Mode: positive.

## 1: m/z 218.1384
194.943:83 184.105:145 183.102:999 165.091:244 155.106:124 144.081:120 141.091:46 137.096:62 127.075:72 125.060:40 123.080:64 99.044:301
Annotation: C10H20NO4+; most likely C10H16O4 as [M+NH4]+. No structure assigned. Estimated probability 0.99. It comes off at 1.3 min.
Assigned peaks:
99.044 C5H7O2+
125.060 C7H9O2+ (C3H11NO2 lost)
127.075 C7H11O2+ (C3H9NO2 lost)
137.096 C9H13O+ (CH7NO3 lost)
141.091 C8H13O2+ (C2H7NO2 lost)
155.106 C9H15O2+ (CH5NO2 lost)
165.091 C10H13O2+ (2 H2O + NH3 lost)
183.102 C10H15O3+ (H2O + NH3 lost)
Chance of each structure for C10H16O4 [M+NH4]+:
0.18 6,9-dioxo-decanoic acid, CC(=O)CCC(=O)CCCCC(=O)O
0.82 not listed

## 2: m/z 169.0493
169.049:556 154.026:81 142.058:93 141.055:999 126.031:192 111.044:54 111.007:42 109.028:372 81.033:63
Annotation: C8H9O4+; most likely C8H8O4 as [M+H]+. No structure assigned. Estimated probability 0.82. It comes off at 1.3 min.
Assigned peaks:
81.033 C5H5O+ (C3H4O3 lost)
109.028 C6H5O2+ (C2H4O2 lost)
111.007 C5H3O3+ (C3H6O lost)
111.044 C6H7O2+ (C2H2O2 lost)
141.055 C7H9O3+ (CO lost)
169.049 precursor
Chance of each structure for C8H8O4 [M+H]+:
0.30 2,6-Dimethoxyquinone, COC1=CC(=O)C=C(OC)C1=O
0.17 2,5-Dimethoxy-1,4-benzoquinone, COC1=CC(=O)C(OC)=CC1=O
0.09 4,5-dimethoxycyclohexa-3,5-diene-1,2-dione, COC1=CC(=O)C(=O)C=C1OC
0.05 3,5-dimethoxycyclohexa-3,5-diene-1,2-dione, COC1=CC(=O)C(=O)C(OC)=C1
0.39 not listed

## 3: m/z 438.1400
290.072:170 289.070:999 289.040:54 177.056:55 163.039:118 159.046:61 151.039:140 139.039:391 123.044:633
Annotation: C20H24NO10+; most likely C20H20O10 as [M+NH4]+. No structure assigned. Class: Flavonoids. Estimated probability 0.98. It comes off at 1.2 min.
Assigned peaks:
123.044 C7H7O2+
139.039 C7H7O3+
151.039 C8H7O3+
163.039 C9H7O3+
177.056 C10H9O3+
289.070 C15H13O6+

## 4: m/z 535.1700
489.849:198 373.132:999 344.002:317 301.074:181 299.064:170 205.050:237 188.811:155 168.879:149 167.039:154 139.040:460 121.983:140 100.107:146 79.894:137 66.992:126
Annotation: No confident match or formula. It comes off at 1.2 min.

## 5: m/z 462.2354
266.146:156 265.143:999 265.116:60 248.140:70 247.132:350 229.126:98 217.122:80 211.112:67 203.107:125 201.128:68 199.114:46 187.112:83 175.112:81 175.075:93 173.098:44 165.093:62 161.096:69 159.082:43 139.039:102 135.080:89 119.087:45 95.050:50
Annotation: C21H36NO10+; most likely C21H32O10 as [M+NH4]+. No structure assigned. Class: Prenol lipids. Estimated probability 0.99. It comes off at 1.3 min.
Assigned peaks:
95.050 C6H7O+
139.039 C7H7O3+
161.096 C11H13O+
175.075 C11H11O2+
175.112 C12H15O+
187.112 C13H15O+
201.128 C14H17O+
203.107 C13H15O2+
211.112 C15H15O+
217.122 C14H17O2+
247.132 C15H19O3+
265.143 C15H21O4+
Chance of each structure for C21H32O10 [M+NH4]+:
0.28 dihydrophaseic acid 4-O-glucoside, CC(C=CC1(O)C2(C)COC1(C)CC(OC1OC(CO)C(O)C(O)C1O)C2)=CC(=O)O
0.05 CC1C2(OC3OC(CO)C(O)C(O)C3O)CC34CC(=O)OC3(CC(O)C4C)C1(C)CO2
0.67 not listed

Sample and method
Species: Homo sapiens
MS platform: Q Exactive
Preparation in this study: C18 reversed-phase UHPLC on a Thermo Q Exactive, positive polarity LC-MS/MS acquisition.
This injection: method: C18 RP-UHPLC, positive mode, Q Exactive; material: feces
Title: ONR HumanStudy
Keywords: Sleep
Repository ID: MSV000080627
